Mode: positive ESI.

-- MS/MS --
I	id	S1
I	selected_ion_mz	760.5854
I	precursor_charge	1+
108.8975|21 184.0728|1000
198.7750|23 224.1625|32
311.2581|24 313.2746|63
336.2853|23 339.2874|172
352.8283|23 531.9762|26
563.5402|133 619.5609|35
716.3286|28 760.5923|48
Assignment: Lipid: PC 34:1 (C42H82NO8P, [M+H]+).
Peak assignments: 339.2874 C21H39O3+ | 184.0728 C5H15NO4P+

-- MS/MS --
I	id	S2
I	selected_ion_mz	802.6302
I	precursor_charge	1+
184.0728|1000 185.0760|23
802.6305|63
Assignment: C45H89NO8P+; most likely C45H88NO8P as [M+H]+. No structure assigned.
Peak assignments: 802.6305 C45H89NO8P+ precursor | 184.0728 C5H15NO4P+

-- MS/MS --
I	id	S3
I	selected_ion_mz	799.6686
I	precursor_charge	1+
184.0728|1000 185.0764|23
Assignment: Fragments are those of a sphingomyelin. Mass fits SM 41:2;O2, C46H91N2O6P, as [M+H]+.
Peak assignments: 184.0728 C5H15NO4P+

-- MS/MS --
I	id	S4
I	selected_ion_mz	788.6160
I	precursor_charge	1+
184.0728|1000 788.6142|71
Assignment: C44H87NO8P+; most likely C44H86NO8P as [M+H]+. No structure assigned. Class: Glycerophospholipids.
Peak assignments: 788.6142 C44H87NO8P+ precursor | 184.0728 C5H15NO4P+

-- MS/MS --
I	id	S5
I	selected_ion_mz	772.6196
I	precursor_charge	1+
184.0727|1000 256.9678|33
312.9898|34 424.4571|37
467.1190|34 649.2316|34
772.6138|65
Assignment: Lipid: PC O-36:2 (C44H86NO7P, [M+H]+).
Peak assignments: 772.6138 C44H87NO7P+ precursor | 184.0727 C5H15NO4P+

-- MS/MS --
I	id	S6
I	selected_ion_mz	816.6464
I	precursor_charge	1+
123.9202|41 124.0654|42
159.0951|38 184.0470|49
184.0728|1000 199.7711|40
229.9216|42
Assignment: phosphatidylcholine; PC 38:1; C46H90NO8P; [M+H]+.
Peak assignments: 184.0728 C5H15NO4P+

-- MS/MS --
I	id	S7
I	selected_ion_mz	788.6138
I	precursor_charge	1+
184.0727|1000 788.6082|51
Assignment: PC 36:1, C44H86NO8P, [M+H]+; phosphatidylcholine by its class-specific fragments.
Peak assignments: 788.6082 C44H87NO8P+ precursor | 184.0727 C5H15NO4P+

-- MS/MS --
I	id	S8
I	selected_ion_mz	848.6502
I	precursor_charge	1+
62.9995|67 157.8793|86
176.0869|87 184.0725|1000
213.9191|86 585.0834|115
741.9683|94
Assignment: Level 3: PC O-42:6 | C50H90NO7P | [M+H]+.
Peak assignments: 184.0725 C5H15NO4P+

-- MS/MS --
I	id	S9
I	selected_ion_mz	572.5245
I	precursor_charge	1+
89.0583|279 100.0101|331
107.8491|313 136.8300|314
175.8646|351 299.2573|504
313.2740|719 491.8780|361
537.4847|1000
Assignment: [M+NH4]+ of DG 15:0_16:0, C34H66O5 (rule-based lipid annotation).
Peak assignments: 537.4847 C34H65O4+ | 313.2740 C19H37O3+ | 299.2573 C18H35O3+

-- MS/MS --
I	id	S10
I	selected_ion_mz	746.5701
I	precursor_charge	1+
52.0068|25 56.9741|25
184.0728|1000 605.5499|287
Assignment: The ion is C41H81NO8P+.
Peak assignments: 605.5499 C39H73O4+ | 184.0728 C5H15NO4P+

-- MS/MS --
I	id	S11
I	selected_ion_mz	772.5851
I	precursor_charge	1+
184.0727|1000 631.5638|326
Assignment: The ion is C43H83NO8P+. Class: Glycerophospholipids.
Peak assignments: 631.5638 C41H75O4+ | 184.0727 C5H15NO4P+

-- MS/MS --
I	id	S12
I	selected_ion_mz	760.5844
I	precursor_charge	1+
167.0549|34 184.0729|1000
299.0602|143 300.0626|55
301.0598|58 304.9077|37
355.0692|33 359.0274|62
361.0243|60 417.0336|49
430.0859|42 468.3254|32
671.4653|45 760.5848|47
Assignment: phosphatidylcholine; PC 34:1; C42H82NO8P; [M+H]+.
Peak assignments: 760.5848 C42H83NO8P+ precursor | 184.0729 C5H15NO4P+

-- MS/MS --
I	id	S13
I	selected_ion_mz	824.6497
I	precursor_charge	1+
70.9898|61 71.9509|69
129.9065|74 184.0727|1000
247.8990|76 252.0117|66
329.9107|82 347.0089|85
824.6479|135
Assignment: Lipid: PC O-40:4 (C48H90NO7P, [M+H]+). Sum composition; the individual chains are not resolved.
Peak assignments: 824.6479 C48H91NO7P+ precursor | 184.0727 C5H15NO4P+

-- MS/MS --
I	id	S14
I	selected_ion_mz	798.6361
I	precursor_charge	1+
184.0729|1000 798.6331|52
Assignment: ether phosphatidylcholine; PC O-38:3; C46H88NO7P; [M+H]+. Sum composition; the individual chains are not resolved.
Peak assignments: 798.6331 C46H89NO7P+ precursor | 184.0729 C5H15NO4P+

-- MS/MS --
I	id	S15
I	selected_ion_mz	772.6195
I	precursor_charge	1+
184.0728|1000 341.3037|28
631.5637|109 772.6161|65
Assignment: [M+H]+ of PC O-36:2, C44H86NO7P (rule-based lipid annotation).
Peak assignments: 772.6161 C44H87NO7P+ precursor | 631.5637 C41H75O4+ | 184.0728 C5H15NO4P+

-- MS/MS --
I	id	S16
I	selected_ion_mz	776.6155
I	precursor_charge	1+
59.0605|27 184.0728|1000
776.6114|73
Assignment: Lipid: PC 35:0 (C43H86NO8P, [M+H]+).
Peak assignments: 776.6114 C43H87NO8P+ precursor | 184.0728 C5H15NO4P+

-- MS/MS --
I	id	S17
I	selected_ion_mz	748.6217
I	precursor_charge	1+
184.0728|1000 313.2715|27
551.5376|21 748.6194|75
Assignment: Lipid PC O-34:0 (C42H86NO7P, [M+H]+); chains and positions are not fixed.
Peak assignments: 748.6194 C42H87NO7P+ precursor | 184.0728 C5H15NO4P+

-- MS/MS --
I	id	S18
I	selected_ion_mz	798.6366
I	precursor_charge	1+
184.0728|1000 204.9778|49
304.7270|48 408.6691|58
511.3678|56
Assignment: Level 3: PC O-38:3 | C46H88NO7P | [M+H]+. Sum composition; the individual chains are not resolved.
Peak assignments: 184.0728 C5H15NO4P+

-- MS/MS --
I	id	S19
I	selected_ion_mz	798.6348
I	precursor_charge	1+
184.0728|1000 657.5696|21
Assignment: Level 3: PC O-38:3 | C46H88NO7P | [M+H]+. Sum composition; the individual chains are not resolved.
Peak assignments: 184.0728 C5H15NO4P+

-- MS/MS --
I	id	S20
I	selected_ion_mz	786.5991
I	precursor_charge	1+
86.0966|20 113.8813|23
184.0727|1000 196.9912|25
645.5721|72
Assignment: The ion is C44H85NO8P+. Class: Glycerophospholipids.
Peak assignments: 184.0727 C5H15NO4P+

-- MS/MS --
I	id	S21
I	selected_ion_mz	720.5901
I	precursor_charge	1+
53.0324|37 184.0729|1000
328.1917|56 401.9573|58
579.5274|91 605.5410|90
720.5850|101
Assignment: Level 3: PC O-32:0 | C40H82NO7P | [M+H]+.
Peak assignments: 720.5850 C40H83NO7P+ precursor | 184.0729 C5H15NO4P+

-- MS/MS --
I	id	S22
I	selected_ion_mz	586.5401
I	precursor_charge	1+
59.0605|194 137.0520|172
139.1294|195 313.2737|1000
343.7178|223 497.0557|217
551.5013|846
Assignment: DG 16:0_16:0, C35H68O5, [M+NH4]+; diacylglycerol by its class-specific fragments.
Peak assignments: 551.5013 C35H67O4+ | 313.2737 C19H37O3+

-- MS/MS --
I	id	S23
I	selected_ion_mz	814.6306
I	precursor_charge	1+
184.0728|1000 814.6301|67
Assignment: C46H89NO8P+; most likely C46H88NO8P as [M+H]+. No structure assigned.
Peak assignments: 814.6301 C46H89NO8P+ precursor | 184.0728 C5H15NO4P+

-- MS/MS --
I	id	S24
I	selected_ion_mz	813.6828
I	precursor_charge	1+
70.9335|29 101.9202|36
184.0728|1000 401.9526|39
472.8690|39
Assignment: Lipid: SM 42:2;O2 (C47H93N2O6P, [M+H]+).
Peak assignments: 184.0728 C5H15NO4P+

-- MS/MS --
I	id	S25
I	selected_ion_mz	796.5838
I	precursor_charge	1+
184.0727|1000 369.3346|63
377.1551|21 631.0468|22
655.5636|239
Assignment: The ion is C45H83NO8P+.
Peak assignments: 655.5636 C43H75O4+ | 369.3346 C23H45O3+ | 184.0727 C5H15NO4P+

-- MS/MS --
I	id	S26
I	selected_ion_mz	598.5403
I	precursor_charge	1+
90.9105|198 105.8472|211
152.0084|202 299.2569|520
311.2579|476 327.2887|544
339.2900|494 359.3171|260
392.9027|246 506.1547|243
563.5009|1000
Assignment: diacylglycerol; DG 33:1; C36H68O5; [M+NH4]+.
Peak assignments: 563.5009 C36H67O4+ | 327.2887 C20H39O3+ | 311.2579 C19H35O3+ | 299.2569 C18H35O3+

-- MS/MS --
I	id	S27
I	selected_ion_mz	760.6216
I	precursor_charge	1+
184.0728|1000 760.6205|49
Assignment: Lipid PC O-35:1 (C43H86NO7P, [M+H]+); chains and positions are not fixed.
Peak assignments: 760.6205 C43H87NO7P+ precursor | 184.0728 C5H15NO4P+

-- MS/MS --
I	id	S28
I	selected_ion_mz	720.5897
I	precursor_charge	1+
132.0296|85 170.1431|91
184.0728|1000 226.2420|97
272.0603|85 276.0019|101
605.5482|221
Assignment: [M+H]+ of PC O-32:0, C40H82NO7P (rule-based lipid annotation).
Peak assignments: 605.5482 C39H73O4+ | 184.0728 C5H15NO4P+ | 132.0296 C4H6NO4+

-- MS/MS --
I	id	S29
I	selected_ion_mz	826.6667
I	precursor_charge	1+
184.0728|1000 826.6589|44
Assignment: ether phosphatidylcholine; PC O-40:3; C48H92NO7P; [M+H]+. Only the total of carbons and double bonds is known.
Peak assignments: 826.6589 C48H93NO7P+ precursor | 184.0728 C5H15NO4P+

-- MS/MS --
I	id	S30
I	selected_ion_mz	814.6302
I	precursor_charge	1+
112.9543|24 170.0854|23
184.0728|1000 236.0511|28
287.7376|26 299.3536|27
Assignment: [M+H]+ of PC 38:2, C46H88NO8P (rule-based lipid annotation). Only the total of carbons and double bonds is known.
Peak assignments: 184.0728 C5H15NO4P+

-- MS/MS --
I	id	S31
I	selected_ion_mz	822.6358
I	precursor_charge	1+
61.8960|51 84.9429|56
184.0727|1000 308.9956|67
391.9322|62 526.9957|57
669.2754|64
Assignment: The ion is C46H90NNaO7P+. Class: Glycerophospholipids. Another ion of the same compound would help confirm this.

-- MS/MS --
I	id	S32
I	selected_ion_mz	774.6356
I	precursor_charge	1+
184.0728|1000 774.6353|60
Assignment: Lipid PC O-36:1 (C44H88NO7P, [M+H]+); chains and positions are not fixed.
Peak assignments: 774.6353 C44H89NO7P+ precursor | 184.0728 C5H15NO4P+

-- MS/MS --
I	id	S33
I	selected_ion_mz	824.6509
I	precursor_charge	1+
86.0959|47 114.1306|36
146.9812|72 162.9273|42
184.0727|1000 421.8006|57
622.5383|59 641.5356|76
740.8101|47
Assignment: Lipid PC O-40:4 (C48H90NO7P, [M+H]+); chains and positions are not fixed.
Peak assignments: 184.0727 C5H15NO4P+ | 86.0959 C5H12N+

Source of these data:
Source: Homo sapiens
Instrument: Thermo Q Exactive Orbitrap
Extract: butanol-methanol 1:1
Genotype: THEM6 overexpression
Material: prostate cancer cells
Strain: CWR22res
Sample metadata: chromatography: Reversed phase; Acquity CSH C18 (100 x 2.1mm, 1.7um); condition: CWR22res_T6_OE
Project: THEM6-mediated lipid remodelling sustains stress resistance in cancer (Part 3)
